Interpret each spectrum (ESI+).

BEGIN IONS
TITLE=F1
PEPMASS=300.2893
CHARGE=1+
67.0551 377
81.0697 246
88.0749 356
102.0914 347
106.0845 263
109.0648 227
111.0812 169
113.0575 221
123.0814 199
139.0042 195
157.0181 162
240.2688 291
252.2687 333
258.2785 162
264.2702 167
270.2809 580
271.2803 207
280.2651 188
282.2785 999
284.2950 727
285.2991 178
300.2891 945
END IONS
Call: Composition C18H38NO2+; not identified further. (p = 1.00). Elutes at 391 s.

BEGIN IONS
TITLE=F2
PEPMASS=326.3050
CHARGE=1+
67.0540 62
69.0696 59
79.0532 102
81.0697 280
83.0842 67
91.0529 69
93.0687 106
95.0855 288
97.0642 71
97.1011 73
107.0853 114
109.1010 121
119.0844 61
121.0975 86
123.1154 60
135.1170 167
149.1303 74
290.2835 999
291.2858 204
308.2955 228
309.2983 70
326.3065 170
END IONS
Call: Fragment formulas: 308.2955 C20H38NO+, 290.2835 C20H36N+, 95.0855 C7H11+, 81.0697 C6H9+. Composition C20H40NO2+; not identified further. (p = 0.97). Elutes at 392 s.

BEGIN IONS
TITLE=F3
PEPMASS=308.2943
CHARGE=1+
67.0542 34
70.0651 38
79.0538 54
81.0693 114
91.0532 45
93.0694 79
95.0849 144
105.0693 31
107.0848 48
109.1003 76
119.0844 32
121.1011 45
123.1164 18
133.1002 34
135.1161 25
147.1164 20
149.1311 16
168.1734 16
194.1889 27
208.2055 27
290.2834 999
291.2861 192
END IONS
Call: Ion C20H38NO+, likely [M+H]+ of C20H37NO; structure open. (p = 0.93). Elutes at 398 s.

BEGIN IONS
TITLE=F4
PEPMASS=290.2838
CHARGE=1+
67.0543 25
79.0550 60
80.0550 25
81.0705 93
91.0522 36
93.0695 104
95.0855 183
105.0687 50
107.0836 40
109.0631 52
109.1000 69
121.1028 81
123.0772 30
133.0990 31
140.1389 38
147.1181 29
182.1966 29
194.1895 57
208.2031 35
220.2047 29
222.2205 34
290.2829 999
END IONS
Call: Composition C20H36N+; not identified further. (p = 0.98). Elutes at 399 s.

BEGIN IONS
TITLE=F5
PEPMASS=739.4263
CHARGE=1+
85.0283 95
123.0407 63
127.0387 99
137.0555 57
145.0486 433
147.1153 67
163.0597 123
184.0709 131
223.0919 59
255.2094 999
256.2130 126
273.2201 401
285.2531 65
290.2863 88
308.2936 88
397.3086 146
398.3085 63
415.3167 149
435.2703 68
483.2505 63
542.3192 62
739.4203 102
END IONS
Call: Peaks explained: 415.3167 C27H43O3+, 273.2201 C19H29O+, 255.2094 C19H27+, 145.0486 C6H9O4+. Composition C39H63O13+; not identified further. Class: Steroids and steroid derivatives. (p = 0.99). Elutes at 402 s.

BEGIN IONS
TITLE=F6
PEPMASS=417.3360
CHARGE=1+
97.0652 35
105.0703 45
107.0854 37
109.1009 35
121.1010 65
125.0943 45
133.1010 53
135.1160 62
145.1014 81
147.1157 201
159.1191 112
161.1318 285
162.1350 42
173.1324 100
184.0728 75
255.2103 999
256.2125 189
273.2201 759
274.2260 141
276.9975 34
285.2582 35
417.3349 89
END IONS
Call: Level 3: C27H44O3 | [M+H]+ | Tigogenin or isomer | OC1CCC2(C)C(CCC3C2CCC2(C)C3CC3OC4(CCC(C)CO4)C(C)C32)C1. (Lipids and lipid-like molecules / Prenol lipids). Elutes at 412 s.

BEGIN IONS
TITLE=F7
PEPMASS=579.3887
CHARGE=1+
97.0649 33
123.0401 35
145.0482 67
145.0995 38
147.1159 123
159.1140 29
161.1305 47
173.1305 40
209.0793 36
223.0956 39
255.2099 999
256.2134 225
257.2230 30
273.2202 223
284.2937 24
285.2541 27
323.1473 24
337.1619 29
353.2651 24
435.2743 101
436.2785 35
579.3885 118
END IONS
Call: Main product ions: 435.2743 C25H39O6+, 273.2202 C19H29O+, 255.2099 C19H27+, 147.1159 C11H15+. Tentative: Timosaponin a1 (C33H54O8, [M+H]+), CC1CCC2(OC1)OC1CC3C4CCC5CC(OC6OC(CO)C(O)C(O)C6O)CCC5(C)C4CCC3(C)C1C2C, or a close isomer. Class: Lipids and lipid-like molecules / Steroids and steroid derivatives. Elutes at 413 s.

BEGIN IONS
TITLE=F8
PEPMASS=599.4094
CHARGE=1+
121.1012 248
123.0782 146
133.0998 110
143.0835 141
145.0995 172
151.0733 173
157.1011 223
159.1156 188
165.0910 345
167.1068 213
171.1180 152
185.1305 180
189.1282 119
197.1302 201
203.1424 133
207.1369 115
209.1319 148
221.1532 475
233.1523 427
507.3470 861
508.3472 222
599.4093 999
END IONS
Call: Composition C40H55O4+; not identified further. Class: Prenol lipids. (p = 0.96). Elutes at 415 s.

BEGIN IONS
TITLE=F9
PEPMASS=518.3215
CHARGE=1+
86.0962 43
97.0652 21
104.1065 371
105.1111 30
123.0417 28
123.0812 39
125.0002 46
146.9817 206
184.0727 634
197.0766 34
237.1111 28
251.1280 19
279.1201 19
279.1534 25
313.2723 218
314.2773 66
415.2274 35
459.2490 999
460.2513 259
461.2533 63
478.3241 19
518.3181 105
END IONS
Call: Fragments: 459.2490 C21H41NaO7P+, 104.1065 C5H14NO+. Composition C24H50NNaO7P+; not identified further. Class: Glycerophospholipids. (p = 1.00). Elutes at 421 s.

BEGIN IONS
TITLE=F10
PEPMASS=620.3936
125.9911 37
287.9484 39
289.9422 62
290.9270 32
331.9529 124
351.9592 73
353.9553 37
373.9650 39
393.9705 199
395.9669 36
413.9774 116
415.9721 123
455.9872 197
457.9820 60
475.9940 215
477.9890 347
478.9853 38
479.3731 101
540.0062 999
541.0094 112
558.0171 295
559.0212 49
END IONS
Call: Unassigned. Elutes at 479 s.

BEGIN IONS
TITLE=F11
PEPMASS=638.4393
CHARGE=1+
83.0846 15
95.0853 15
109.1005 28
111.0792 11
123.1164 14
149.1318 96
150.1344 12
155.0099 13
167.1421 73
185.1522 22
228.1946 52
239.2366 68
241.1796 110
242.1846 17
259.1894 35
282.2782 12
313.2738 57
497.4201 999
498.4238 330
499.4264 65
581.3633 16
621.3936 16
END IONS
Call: Composition C32H65NO9P+; not identified further. Class: Glycerophospholipids. (p = 1.00). Elutes at 482 s.

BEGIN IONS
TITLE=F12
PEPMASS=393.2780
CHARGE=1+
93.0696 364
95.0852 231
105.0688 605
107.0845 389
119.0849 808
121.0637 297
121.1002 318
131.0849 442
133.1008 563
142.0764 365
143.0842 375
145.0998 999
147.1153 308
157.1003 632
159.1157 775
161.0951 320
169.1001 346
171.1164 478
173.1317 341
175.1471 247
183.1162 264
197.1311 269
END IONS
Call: Ion C27H37O2+, likely [M+H]+ of C27H36O2; structure open. Class: Prenol lipids. (p = 0.74). Elutes at 483 s.
Chance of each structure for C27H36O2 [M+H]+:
- 3-hydroxy-10'-apo-alpha-carotenal, CC(C=CC=O)=CC=CC=C(C)C=CC=C(C)C=CC1C(C)=CC(O)CC1(C)C (0.37)
- other (0.63)

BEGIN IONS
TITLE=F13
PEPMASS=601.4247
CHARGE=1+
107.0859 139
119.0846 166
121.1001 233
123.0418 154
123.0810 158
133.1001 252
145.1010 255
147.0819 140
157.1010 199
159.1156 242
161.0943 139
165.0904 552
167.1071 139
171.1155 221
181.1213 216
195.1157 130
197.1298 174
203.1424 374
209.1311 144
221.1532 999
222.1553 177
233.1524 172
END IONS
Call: Peaks explained: 221.1532 C14H21O2+, 165.0904 C10H13O2+. Composition C40H57O4+; not identified further. Class: Prenol lipids. (p = 1.00). Elutes at 486 s.

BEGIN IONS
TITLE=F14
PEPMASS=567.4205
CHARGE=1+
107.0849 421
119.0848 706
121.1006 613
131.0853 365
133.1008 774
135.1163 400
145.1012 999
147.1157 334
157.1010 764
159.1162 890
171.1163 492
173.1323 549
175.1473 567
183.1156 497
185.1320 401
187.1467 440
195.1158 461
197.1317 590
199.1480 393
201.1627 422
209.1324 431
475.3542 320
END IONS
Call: Fragments: 159.1162 C12H15+, 145.1012 C11H13+, 133.1008 C10H13+. Ion C40H55O2+, likely [M+H]+ of C40H54O2; structure open. Class: Prenol lipids. (p = 0.85). Elutes at 524 s.

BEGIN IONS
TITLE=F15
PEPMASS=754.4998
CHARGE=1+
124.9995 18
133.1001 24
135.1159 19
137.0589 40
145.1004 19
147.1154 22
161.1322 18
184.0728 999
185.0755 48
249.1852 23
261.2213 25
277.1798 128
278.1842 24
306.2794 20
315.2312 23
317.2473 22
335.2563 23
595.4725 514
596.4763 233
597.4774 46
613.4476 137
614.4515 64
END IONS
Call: Composition C41H73NO9P+; not identified further. Class: Glycerophospholipids. (p = 0.92). Elutes at 526 s.

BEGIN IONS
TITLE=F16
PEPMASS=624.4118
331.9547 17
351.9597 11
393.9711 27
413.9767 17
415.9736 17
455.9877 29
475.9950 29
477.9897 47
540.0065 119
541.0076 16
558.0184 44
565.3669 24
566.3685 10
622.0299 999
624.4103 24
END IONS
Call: No annotation. Elutes at 536 s.

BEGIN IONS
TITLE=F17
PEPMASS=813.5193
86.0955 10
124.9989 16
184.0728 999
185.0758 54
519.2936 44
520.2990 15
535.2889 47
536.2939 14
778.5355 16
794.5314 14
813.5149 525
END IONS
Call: Not annotated. Elutes at 541 s.

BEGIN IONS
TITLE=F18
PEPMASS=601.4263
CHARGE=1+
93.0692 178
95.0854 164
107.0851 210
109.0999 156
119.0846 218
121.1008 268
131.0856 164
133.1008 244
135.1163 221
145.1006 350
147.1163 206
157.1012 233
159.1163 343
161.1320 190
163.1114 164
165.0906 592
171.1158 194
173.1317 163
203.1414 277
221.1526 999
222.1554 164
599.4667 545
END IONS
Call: Composition C40H57O4+; not identified further. Class: Prenol lipids. (p = 0.98). Elutes at 557 s.

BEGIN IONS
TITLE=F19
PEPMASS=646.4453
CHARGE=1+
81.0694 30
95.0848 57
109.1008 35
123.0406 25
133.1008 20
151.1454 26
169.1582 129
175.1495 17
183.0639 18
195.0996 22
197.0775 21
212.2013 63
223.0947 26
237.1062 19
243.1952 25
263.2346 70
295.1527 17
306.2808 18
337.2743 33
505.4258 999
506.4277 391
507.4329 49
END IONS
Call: Main product ions: 505.4258 C32H57O4+, 169.1582 C11H21O+. [M+H]+ of PE 29:2, C34H64NO8P (rule-based lipid annotation). Elutes at 559 s.

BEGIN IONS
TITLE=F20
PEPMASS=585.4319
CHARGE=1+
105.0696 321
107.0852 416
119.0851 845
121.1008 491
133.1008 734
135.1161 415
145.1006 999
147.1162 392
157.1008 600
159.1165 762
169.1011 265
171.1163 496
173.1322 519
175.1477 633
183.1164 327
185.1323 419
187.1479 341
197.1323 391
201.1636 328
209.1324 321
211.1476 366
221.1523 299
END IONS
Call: Antheraxanthin, C40H56O3, [M+H]+, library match (level 2). SMILES CC(C=CC=C(C)C=CC1=C(C)CC(O)CC1(C)C)=CC=CC=C(C)C=CC=C(C)C=CC12OC1(C)CC(O)CC2(C)C. Belongs to Lipids and lipid-like molecules / Prenol lipids. Elutes at 560 s.

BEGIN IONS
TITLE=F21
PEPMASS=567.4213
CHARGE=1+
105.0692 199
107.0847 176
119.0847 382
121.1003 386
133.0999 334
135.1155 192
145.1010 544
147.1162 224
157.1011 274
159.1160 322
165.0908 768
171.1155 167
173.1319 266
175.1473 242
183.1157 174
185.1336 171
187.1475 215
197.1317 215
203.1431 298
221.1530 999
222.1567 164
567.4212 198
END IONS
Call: Composition C40H55O2+; not identified further. Class: Prenol lipids. (p = 0.93). Elutes at 560 s.

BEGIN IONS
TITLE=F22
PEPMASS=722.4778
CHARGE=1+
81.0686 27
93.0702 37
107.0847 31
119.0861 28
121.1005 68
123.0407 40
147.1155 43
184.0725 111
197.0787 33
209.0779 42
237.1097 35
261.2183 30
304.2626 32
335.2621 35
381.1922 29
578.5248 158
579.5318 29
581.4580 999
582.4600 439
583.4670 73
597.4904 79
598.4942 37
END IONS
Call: Fragments: 597.4904 C39H65O4+, 581.4580 C38H61O4+, 184.0725 C5H15NO4P+, 147.1155 C11H15+, 121.1005 C9H13+. Composition C40H69NO8P+; not identified further. Class: Glycerophospholipids. (p = 1.00). Elutes at 565 s.

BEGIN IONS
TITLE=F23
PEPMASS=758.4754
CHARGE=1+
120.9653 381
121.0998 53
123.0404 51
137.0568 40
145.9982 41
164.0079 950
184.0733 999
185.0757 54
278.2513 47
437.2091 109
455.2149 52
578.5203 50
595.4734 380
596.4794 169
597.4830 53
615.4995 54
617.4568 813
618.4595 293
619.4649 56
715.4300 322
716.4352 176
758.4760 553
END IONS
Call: Composition C41H70NNaO8P+; not identified further. Class: Glycerophospholipids. (p = 0.92). Elutes at 582 s.

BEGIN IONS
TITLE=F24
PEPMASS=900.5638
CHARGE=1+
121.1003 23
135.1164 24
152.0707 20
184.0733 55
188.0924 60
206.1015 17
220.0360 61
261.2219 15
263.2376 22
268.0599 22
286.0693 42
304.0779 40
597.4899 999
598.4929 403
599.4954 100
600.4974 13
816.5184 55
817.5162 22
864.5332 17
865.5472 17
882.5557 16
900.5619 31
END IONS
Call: Ion C47H83NO13P+, likely [M+H]+ of C47H82NO13P; structure open. Class: Glycerophospholipids. (p = 0.98). Elutes at 584 s.

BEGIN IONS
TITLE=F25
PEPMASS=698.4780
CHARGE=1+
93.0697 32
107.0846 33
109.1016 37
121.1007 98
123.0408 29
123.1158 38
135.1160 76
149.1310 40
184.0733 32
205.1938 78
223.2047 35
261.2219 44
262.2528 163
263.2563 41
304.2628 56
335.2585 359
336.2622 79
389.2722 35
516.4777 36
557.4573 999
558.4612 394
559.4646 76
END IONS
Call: Level 3: PE 33:4 | C38H68NO8P | [M+H]+. Elutes at 587 s.

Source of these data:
Source given for the study: food metagenome
Instrument: maXis
Run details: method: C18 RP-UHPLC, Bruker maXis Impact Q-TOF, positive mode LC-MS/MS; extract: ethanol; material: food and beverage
Project: Global Foodomics dataset 3500
MassIVE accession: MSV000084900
